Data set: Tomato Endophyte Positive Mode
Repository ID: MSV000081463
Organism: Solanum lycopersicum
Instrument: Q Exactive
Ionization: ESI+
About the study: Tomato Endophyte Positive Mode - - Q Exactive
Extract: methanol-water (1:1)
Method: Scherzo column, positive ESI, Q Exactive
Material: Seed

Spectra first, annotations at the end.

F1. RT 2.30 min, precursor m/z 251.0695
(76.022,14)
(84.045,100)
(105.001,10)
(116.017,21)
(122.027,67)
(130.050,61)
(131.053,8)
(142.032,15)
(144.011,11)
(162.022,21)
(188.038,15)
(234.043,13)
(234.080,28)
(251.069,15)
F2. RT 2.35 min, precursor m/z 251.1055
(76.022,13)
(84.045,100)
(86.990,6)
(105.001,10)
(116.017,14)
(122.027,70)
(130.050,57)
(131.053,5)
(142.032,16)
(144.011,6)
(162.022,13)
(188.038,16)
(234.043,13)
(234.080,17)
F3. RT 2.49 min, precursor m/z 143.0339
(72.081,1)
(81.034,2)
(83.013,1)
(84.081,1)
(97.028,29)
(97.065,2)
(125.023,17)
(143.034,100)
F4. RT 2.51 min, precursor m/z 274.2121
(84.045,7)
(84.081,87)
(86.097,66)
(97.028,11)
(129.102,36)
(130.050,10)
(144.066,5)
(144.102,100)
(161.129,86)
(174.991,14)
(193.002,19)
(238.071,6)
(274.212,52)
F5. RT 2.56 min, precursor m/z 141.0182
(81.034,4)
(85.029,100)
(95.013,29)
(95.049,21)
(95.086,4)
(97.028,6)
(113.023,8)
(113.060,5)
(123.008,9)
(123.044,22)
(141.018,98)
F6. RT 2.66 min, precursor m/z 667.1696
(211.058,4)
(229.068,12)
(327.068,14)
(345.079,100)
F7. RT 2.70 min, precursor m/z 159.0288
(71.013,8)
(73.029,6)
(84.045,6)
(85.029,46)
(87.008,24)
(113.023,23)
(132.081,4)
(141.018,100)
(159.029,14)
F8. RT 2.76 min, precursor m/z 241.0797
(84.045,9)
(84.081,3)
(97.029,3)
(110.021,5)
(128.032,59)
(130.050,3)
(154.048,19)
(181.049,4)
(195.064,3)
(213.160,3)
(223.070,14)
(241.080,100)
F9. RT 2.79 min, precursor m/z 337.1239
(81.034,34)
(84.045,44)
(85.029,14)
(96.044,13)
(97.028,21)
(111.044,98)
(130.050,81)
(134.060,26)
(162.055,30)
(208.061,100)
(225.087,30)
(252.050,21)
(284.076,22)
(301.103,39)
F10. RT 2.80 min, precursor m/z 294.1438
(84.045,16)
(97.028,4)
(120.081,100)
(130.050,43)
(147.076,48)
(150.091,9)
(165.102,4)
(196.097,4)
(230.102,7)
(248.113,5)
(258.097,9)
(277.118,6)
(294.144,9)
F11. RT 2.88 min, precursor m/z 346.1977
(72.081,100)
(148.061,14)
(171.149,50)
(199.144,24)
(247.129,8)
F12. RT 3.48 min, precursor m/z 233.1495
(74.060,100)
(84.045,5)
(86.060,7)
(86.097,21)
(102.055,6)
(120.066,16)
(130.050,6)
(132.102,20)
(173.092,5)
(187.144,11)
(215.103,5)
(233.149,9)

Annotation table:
F1 (251.0695): [M+H]+ of C8H14N2O5S. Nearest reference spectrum gamma-Glutamylcysteine, NC(CCC(=O)NC(CS)C(=O)O)C(=O)O; the fit is partial, so an isomer is as likely.
Fragment ions: 251.069 precursor; 234.043 C8H12NO5S+ loss of NH3; 188.038 C7H10NO3S+ loss of CH5NO2; 142.032 C6H8NOS+; 130.050 C5H8NO3+; 122.027 C3H8NO2S+; 105.001 C3H5O2S+; 84.045 C4H6NO+; 76.022 C2H6NS+
F2 (251.1055): Level 4: C9H18N2O4S | [M+H]+.
Fragment ions: 234.080 C9H16NO4S+ loss of NH3; 188.038 C7H10NO3S+ loss of C2H9NO; 162.022 C5H8NO3S+ loss of C4H11NO; 142.032 C6H8NOS+; 130.050 C5H8NO3+; 122.027 C3H8NO2S+; 116.017 C4H6NOS+; 105.001 C3H5O2S+; 86.990 C3H3OS+; 84.045 C4H6NO+; 76.022 C2H6NS+
F3 (143.0339): C6H7O4+; most likely C6H6O4 as [M+H]+. No structure assigned. Estimated probability 0.73.
Fragment ions: 143.034 precursor; 125.023 C6H5O3+ loss of H2O; 97.028 C5H5O2+ loss of CH2O2; 83.013 C4H3O2+ loss of C2H4O2; 81.034 C5H5O+ loss of CH2O3
F4 (274.2121): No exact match. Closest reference: Lysyl-Isoleucine, CCC(C)C(NC(=O)C(N)CCCCN)C(=O)O ([M+H]+ 260.1969), shifted by +14.0157 (+CH2). (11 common, 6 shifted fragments) So [M+H]+ of C13H27N3O3. The formula is firmer than the structure.
Fragment ions: 274.212 precursor; 161.129 C7H17N2O2+; 144.102 C7H14NO2+; 144.066 C6H10NO3+; 130.050 C5H8NO3+; 129.102 C6H13N2O+; 97.028 C5H5O2+; 86.097 C5H12N+; 84.081 C5H10N+; 84.045 C4H6NO+
F5 (141.0182): Ion formula C6H5O4+; adduct and structure open.
Structure candidates for C6H4O4 [M+H]+, most likely first: 3,5-dihydroxycyclohexa-3,5-diene-1,2-dione, O=C1C=C(O)C=C(O)C1=O, p=0.18; Plantarone, O=c1cc2oc(c1)OOC2, p=0.04; not listed, p=0.78
Fragment ions: 141.018 precursor; 113.023 C5H5O3+ loss of CO; 97.028 C5H5O2+ loss of CO2; 95.013 C5H3O2+ loss of CH2O2; 85.029 C4H5O2+ loss of C2O2
F6 (667.1696): C24H36NaO20+; most likely C12H18O10 as [2M+Na]+. No structure assigned. Another ion of the same compound would help confirm this.
Fragment ions: 345.079 C12H18NaO10+; 327.068 C12H16NaO9+; 229.068 C8H14NaO6+; 211.058 C8H12NaO5+
F7 (159.0288): Ion formula C6H7O5+; adduct and structure open.
Fragment ions: 159.029 precursor; 141.018 C6H5O4+ loss of H2O; 113.023 C5H5O3+ loss of CH2O2; 87.008 C3H3O3+ loss of C3H4O2; 85.029 C4H5O2+ loss of C2H2O3; 73.029 C3H5O2+ loss of C3H2O3; 71.013 C3H3O2+ loss of C3H4O3
F8 (241.0797): C8H14N2NaO5+; most likely C8H14N2O5 as [M+Na]+. No structure assigned.
Fragment ions: 241.080 precursor; 223.070 C8H12N2NaO4+ loss of H2O; 154.048 C5H9NNaO3+ loss of C3H5NO2; 130.050 C5H8NO3+; 128.032 C3H7NNaO3+; 110.021 C3H5NNaO2+; 97.029 C5H5O2+; 84.081 C5H10N+; 84.045 C4H6NO+
F9 (337.1239): C12H21N2O9+; most likely C12H20N2O9 as [M+H]+. No structure assigned. Estimated probability 0.98.
Fragment ions: 301.103 C12H17N2O7+ loss of 2 H2O; 284.076 C12H14NO7+ loss of 2 H2O + NH3; 252.050 C11H10NO6+ loss of CH11NO3; 225.087 C10H13N2O4+; 208.061 C10H10NO4+; 162.055 C9H8NO2+; 134.060 C8H8NO+; 130.050 C5H8NO3+; 111.044 C6H7O2+; 97.028 C5H5O2+; 96.044 C5H6NO+; 85.029 C4H5O2+; 84.045 C4H6NO+; 81.034 C5H5O+
F10 (294.1438): Level 3: C14H19N3O4 | [M+H]+ | Phe-Gln or isomer | NC(=O)CCC(NC(=O)C(N)Cc1ccccc1)C(=O)O.
Fragment ions: 294.144 precursor; 277.118 C14H17N2O4+ loss of NH3; 165.102 C9H13N2O+; 147.076 C5H11N2O3+; 130.050 C5H8NO3+; 120.081 C8H10N+; 84.045 C4H6NO+
F11 (346.1977): C15H28N3O6+; most likely C15H27N3O6 as [M+H]+. No structure assigned. Likely class: Polypeptides.
Structure candidates for C15H27N3O6 [M+H]+, most likely first: Val-Val-Glu, CC(C)C(N)C(=O)NC(C(=O)NC(CCC(=O)O)C(=O)O)C(C)C, p=0.55; not listed, p=0.45
Fragment ions: 247.129 C10H19N2O5+ loss of C5H9NO; 199.144 C10H19N2O2+; 171.149 C9H19N2O+; 148.061 C5H10NO4+; 72.081 C4H10N+
F12 (233.1495): C10H21N2O4+; most likely C10H20N2O4 as [M+H]+. No structure assigned. Likely class: Carboxylic acids and derivatives. Estimated probability 1.00.
Fragment ions: 233.149 precursor; 187.144 C9H19N2O2+ loss of CH2O2; 173.092 C7H13N2O3+ loss of C3H8O; 132.102 C6H14NO2+; 130.050 C5H8NO3+; 120.066 C4H10NO3+; 102.055 C4H8NO2+; 86.097 C5H12N+; 86.060 C4H8NO+; 84.045 C4H6NO+; 74.060 C3H8NO+
